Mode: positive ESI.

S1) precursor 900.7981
109.101 <25> [C8H13+] 123.114 <50> 145.061 <37>
151.148 <34> [C11H19+] 159.135 <17> 201.163 <30> [C15H21+]
207.209 <11> [C15H27+] 263.081 <26> 263.239 <25>
523.297 <10> 589.599 <16> 599.497 <100> [C39H67O4+]
601.513 <39> [C39H69O4+] 603.527 <73> 605.554 <18>
815.677 <5>
Annotation: Lipid: TG 54:4 (C57H102O6, [M+NH4]+). It comes off at 22.1 min.

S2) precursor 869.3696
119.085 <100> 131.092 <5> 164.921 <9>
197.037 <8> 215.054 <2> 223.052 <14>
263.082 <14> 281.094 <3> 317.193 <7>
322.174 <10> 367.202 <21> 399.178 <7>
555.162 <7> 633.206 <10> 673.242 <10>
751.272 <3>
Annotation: Unknown. It comes off at 23.9 min.

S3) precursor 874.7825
107.088 <28> 109.101 <57> [C8H13+] 111.118 <30> [C8H15+]
123.116 <27> [C9H15+] 133.100 <27> [C10H13+] 149.131 <78> [C11H17+]
153.126 <6> [C10H17O+] 165.164 <28> [C12H21+] 175.149 <6> [C13H19+]
251.197 <22> 263.236 <33> [C18H31O+] 268.068 <17>
281.134 <10> 337.272 <9> [C21H37O3+] 378.315 <32> [C27H40N+]
575.496 <100> [C37H67O4+] 575.631 <3> 577.519 <82> [C37H69O4+]
601.512 <47> [C39H69O4+] 623.485 <13>
Annotation: Composition C55H104NO6+; not identified further. Class: Glycerolipids. Estimated probability 1.00. It comes off at 21.0 min.

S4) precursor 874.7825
109.101 <23> [C8H13+] 111.118 <33> 175.144 <27>
177.163 <33> [C13H21+] 181.120 <38> 239.233 <53>
261.218 <9> 291.152 <28> 339.291 <16>
341.195 <5> [C18H29O6+] 351.254 <36> 575.506 <72> [C37H67O4+]
577.517 <100> [C37H69O4+] 601.513 <92> [C39H69O4+]
Annotation: Composition C55H104NO6+; not identified further. Class: Glycerolipids. Estimated probability 1.00. It comes off at 23.9 min.

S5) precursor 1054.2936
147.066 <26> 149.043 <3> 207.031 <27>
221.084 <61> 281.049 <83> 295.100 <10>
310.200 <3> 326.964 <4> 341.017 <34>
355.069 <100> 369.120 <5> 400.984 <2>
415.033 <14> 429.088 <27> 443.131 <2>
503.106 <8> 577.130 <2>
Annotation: No confident match or formula. It comes off at 22.4 min.

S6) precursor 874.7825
109.101 <27> [C8H13+] 123.078 <16> 165.165 <16>
192.136 <12> [C12H18NO+] 239.236 <23> [C16H31O+] 247.235 <15>
265.257 <12> 401.017 <22> 575.498 <100> [C37H67O4+]
577.515 <55> [C37H69O4+] 601.521 <39> [C39H69O4+] 799.601 <40>
806.559 <13>
Annotation: triacylglycerol; TG 52:3; C55H100O6; [M+NH4]+. It comes off at 21.1 min.

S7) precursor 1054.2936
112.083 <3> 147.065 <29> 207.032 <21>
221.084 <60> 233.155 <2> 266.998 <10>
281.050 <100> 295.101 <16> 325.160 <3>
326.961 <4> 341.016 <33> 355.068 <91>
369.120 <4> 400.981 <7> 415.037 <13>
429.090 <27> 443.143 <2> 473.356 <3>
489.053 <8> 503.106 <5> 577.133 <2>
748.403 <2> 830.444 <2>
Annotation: Unassigned. It comes off at 23.0 min.

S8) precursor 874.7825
111.119 <35> 165.087 <37> 175.144 <5>
239.233 <21> 281.007 <19> 575.498 <100> [C37H67O4+]
577.516 <81> [C37H69O4+] 601.513 <72> [C39H69O4+] 636.424 <7>
Annotation: Lipid: TG 52:3 (C55H100O6, [M+NH4]+). It comes off at 21.5 min.

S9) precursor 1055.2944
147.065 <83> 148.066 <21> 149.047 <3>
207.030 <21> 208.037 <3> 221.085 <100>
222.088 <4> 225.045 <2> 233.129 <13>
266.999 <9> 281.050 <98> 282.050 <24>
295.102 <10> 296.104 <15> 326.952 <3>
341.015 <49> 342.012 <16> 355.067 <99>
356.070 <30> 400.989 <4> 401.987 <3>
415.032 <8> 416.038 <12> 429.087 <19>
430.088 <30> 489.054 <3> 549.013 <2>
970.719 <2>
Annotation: Not annotated. It comes off at 21.3 min.

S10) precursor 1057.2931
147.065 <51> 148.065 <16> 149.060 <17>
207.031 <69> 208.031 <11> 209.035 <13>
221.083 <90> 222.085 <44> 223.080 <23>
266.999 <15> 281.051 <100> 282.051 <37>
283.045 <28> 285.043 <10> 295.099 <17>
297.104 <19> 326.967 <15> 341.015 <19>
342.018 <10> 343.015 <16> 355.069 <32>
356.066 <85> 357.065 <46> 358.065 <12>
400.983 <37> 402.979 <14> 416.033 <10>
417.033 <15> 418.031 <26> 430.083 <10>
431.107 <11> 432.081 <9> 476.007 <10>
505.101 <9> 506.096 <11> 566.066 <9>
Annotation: No confident match or formula. It comes off at 21.8 min.

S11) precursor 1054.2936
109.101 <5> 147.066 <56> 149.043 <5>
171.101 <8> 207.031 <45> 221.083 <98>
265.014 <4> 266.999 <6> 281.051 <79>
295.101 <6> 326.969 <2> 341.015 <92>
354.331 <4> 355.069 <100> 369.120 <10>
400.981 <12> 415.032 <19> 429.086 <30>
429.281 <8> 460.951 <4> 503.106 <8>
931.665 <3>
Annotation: Not annotated. It comes off at 21.8 min.

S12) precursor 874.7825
107.085 <33> [C8H11+] 109.101 <100> [C8H13+] 111.114 <26>
121.097 <29> 123.041 <30> 123.116 <21> [C9H15+]
149.135 <9> 163.148 <14> [C12H19+] 247.241 <13> [C18H31+]
263.233 <21> 319.259 <40> 337.266 <38>
477.242 <7> 575.502 <47> [C37H67O4+] 577.519 <100> [C37H69O4+]
601.512 <40> [C39H69O4+] 623.498 <8> 694.627 <5> [C43H84NO5+]
694.668 <4> 838.552 <6>
Annotation: [M+NH4]+ of TG 52:3, C55H100O6 (rule-based lipid annotation). It comes off at 21.3 min.

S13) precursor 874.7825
119.084 <34> [C9H11+] 119.099 <4> 129.075 <8>
135.114 <6> 137.131 <32> [C10H17+] 153.126 <22> [C10H17O+]
205.194 <11> [C15H25+] 245.222 <9> 263.232 <16>
267.123 <8> [C14H19O5+] 313.270 <26> [C19H37O3+] 495.268 <10>
575.505 <95> [C37H67O4+] 577.520 <100> [C37H69O4+] 601.520 <62> [C39H69O4+]
789.517 <9> 821.520 <8> 839.745 <12> [C55H99O5+ (loss of H2O + NH3)]
Annotation: Lipid: TG 52:3 (C55H100O6, [M+NH4]+). Only the total of carbons and double bonds is known. It comes off at 21.2 min.

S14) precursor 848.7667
102.093 <11> 109.100 <16> [C8H13+] 119.084 <36> [C9H11+]
133.100 <7> [C10H13+] 157.100 <14> [C12H13+] 191.108 <34> [C12H15O2+]
195.134 <25> 239.239 <27> 549.491 <12>
551.499 <100> [C35H67O4+] 575.499 <98> [C37H67O4+] 589.529 <20>
707.506 <8> 734.462 <5>
Annotation: Composition C53H102NO6+; not identified further. Class: Glycerolipids. Estimated probability 1.00. It comes off at 22.8 min.

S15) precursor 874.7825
106.085 <14> 109.101 <27> [C8H13+] 143.081 <10>
264.279 <57> 265.251 <29> [C18H33O+] 313.271 <45> [C19H37O3+]
343.182 <5> 575.501 <100> [C37H67O4+] 577.512 <42> [C37H69O4+]
601.516 <53> [C39H69O4+] 807.479 <6>
Annotation: Composition C55H104NO6+; not identified further. Class: Glycerolipids. Estimated probability 0.98. It comes off at 21.3 min.

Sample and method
Organism or sample type: Oldenlandia diffusa
MS platform: 6545 Q-TOF LC/MS
Preparation in this study: 50% ethanol extract; LC-Q-TOF (Agilent 6545), positive ion mode, data-dependent acquisition.
Material: herbal medicine (traditional Chinese medicine) extract
Extract: 50% ethanol
Data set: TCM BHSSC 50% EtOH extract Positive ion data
